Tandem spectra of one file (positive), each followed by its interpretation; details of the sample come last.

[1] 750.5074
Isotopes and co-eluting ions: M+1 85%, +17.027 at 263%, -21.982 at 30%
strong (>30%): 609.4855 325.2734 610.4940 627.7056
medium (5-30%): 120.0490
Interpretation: phosphatidylethanolamine; PE 37:6; C42H72NO8P; [M+H]+. Only the total of carbons and double bonds is known. tR 578 s. CE 30.
Fragment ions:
610.4940 C36H69NO4P+ (loss of C6H4O4)
609.4855 C40H65O4+ (loss of C2H8NO4P)
325.2734 C20H37O3+

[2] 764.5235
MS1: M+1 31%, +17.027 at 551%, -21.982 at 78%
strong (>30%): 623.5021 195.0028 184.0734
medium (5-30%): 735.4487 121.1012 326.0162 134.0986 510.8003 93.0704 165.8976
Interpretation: Ion formula C43H75NO8P+; adduct and structure open. Confidence 0.96. tR 578 s. CE 30.
Fragment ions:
623.5021 C41H67O4+ (loss of C2H8NO4P)
184.0734 C5H15NO4P+
121.1012 C9H13+
93.0704 C7H9+

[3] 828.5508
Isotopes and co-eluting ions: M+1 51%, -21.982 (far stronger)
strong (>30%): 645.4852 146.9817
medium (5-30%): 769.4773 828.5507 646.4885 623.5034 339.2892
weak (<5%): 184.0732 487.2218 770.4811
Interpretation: Ion formula C46H80NNaO8P+; adduct and structure open. Confidence 0.99. tR 579 s. CE 30.
Fragment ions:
828.5507 precursor
769.4773 C43H71NaO8P+ (loss of C3H9N)
623.5034 C41H67O4+
339.2892 C21H39O3+
146.9817 C2H5NaO4P+

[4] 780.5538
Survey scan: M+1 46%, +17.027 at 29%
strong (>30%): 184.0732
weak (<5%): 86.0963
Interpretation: Ion C44H79NO8P+, likely [M+H]+ of C44H78NO8P; structure open. Confidence 1.00. tR 579 s. CE 30.
Fragment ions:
184.0732 C5H15NO4P+

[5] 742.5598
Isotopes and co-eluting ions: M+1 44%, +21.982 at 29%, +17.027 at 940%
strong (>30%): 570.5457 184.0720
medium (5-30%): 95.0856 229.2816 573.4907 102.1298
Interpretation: Unassigned. tR 580 s. CE 30.

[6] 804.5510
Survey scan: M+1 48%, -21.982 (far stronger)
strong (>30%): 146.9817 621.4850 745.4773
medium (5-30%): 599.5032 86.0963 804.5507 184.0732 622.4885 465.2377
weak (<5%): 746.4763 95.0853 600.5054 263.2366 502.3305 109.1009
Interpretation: Ion C44H80NNaO8P+, likely [M+Na]+ of C44H80NO8P; structure open. Confidence 0.92. tR 580 s. CE 30.
Fragment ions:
804.5507 precursor
745.4773 C41H71NaO8P+ (loss of C3H9N)
599.5032 C39H67O4+
465.2377 C23H39NaO6P+
146.9817 C2H5NaO4P+
86.0963 C5H12N+

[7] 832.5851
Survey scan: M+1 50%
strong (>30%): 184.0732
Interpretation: Ion C48H83NO8P+, likely [M+H]+ of C48H82NO8P; structure open. Confidence 0.99. tR 581 s. CE 30.
Fragment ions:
184.0732 C5H15NO4P+

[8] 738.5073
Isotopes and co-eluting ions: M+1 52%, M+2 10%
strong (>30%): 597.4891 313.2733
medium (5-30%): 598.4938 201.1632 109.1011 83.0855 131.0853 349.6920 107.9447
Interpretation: [M+H]+ of PE 36:5, C41H72NO8P (rule-based lipid annotation). Only the total of carbons and double bonds is known. tR 581 s. CE 30.
Fragment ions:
313.2733 C19H37O3+
201.1632 C15H21+
131.0853 C10H11+
109.1011 C8H13+
83.0855 C6H11+

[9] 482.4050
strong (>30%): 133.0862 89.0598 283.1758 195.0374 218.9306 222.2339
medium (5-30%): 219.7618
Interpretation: Ion C25H56NO7+, likely [M+NH4]+ of C25H52O7; structure open. Confidence 0.94. tR 581 s. CE 30.
Ranked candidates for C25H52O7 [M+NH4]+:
CCCCCCCCCCCCCOCCOCCOCCOCCOCCOCCO 0.30
CCCCCCCCCCCC(C)OCCOCCOCCOCCOCCOCCO (in silico) 0.04
CC(C)CCCCCCCCCCOCCOCCOCCOCCOCCOCCO 0.03
other 0.63

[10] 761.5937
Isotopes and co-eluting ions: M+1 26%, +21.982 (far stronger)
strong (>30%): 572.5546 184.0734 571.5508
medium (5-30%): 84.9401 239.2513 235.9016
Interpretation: No confident match or formula. tR 582 s. CE 30.

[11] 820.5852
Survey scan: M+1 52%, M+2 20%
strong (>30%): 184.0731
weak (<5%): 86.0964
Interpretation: Ion formula C47H83NO8P+; adduct and structure open. Class: Glycerophospholipids. Confidence 0.99. tR 582 s. CE 30.
Fragment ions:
184.0731 C5H15NO4P+
86.0964 C5H12N+

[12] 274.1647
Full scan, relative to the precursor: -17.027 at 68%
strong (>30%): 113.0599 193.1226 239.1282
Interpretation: Ion formula C13H24NO5+; adduct and structure open. Confidence 0.93. tR 584 s. CE 30.
Fragment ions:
239.1282 C13H19O4+ (loss of H2O + NH3)
193.1226 C12H17O2+ (loss of CH7NO3)
113.0599 C6H9O2+ (loss of C7H15NO3)

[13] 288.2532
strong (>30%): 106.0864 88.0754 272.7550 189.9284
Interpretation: Ion C16H34NO3+, likely [M+H]+ of C16H33NO3; structure open. Confidence 0.91. tR 585 s. CE 30.
Ranked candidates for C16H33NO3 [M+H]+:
Lauryl diethanolamide, CCCCCCCCCCCC(=O)N(CCO)CCO 0.32
other 0.68
Fragment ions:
106.0864 C4H12NO2+ (loss of C12H22O)
88.0754 C4H10NO+

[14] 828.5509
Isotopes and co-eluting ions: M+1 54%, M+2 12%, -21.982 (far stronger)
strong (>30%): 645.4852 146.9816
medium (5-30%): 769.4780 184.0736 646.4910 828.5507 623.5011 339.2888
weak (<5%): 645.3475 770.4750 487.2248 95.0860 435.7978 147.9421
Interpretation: Ion C46H80NNaO8P+, likely [M+Na]+ of C46H80NO8P; structure open. Confidence 0.96. tR 585 s. CE 30.
Fragment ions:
828.5507 precursor
769.4780 C43H71NaO8P+ (loss of C3H9N)
339.2888 C21H39O3+
146.9816 C2H5NaO4P+

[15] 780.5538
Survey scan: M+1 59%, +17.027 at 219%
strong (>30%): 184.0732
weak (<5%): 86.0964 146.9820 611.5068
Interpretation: Ion C44H79NO8P+, likely [M+H]+ of C44H78NO8P; structure open. Class: Glycerophospholipids. Confidence 0.99. tR 585 s. CE 30.
Fragment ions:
184.0732 C5H15NO4P+
86.0964 C5H12N+

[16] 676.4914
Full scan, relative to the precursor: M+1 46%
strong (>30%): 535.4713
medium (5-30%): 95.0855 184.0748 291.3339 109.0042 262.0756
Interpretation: Ion formula C36H71NO8P+; adduct and structure open. Confidence 1.00. tR 586 s. CE 30.
Fragment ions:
535.4713 C34H63O4+ (loss of C2H8NO4P)
184.0748 C12H10NO+
109.0042 C2H6O3P+
95.0855 C7H11+

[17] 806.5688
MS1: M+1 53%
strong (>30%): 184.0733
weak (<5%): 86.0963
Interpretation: Lipid PC 38:6 (C46H80NO8P, [M+H]+); chains and positions are not fixed. Confidence 0.96. tR 587 s. CE 30.
Fragment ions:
184.0733 C5H15NO4P+

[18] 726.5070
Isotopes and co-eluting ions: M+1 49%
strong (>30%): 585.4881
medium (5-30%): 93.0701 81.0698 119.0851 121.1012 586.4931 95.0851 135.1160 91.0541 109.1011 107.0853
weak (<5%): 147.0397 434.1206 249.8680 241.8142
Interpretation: Level 3: PE 35:4 | C40H72NO8P | [M+H]+. Sum composition; the individual chains are not resolved. tR 587 s. CE 30.
Fragment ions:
585.4881 C38H65O4+ (loss of C2H8NO4P)
135.1160 C10H15+
121.1012 C9H13+
119.0851 C9H11+
109.1011 C8H13+
107.0853 C8H11+
95.0851 C7H11+
93.0701 C7H9+
91.0541 C7H7+
81.0698 C6H9+

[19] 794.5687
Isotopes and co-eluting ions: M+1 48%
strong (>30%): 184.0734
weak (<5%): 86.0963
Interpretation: Ion C45H81NO8P+, likely [M+H]+ of C45H80NO8P; structure open. Confidence 1.00. tR 588 s. CE 30.
Fragment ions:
184.0734 C5H15NO4P+

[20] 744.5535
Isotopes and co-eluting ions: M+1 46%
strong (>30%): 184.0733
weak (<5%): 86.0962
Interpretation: Ion C41H79NO8P+, likely [M+H]+ of C41H78NO8P; structure open. Confidence 1.00. tR 588 s. CE 30.
Fragment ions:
184.0733 C5H15NO4P+

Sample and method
Acquired on: Thermo Orbitrap ID-X Tribrid
Method: positive mode lipidomics, C18
Run type: pooled QC
Sample: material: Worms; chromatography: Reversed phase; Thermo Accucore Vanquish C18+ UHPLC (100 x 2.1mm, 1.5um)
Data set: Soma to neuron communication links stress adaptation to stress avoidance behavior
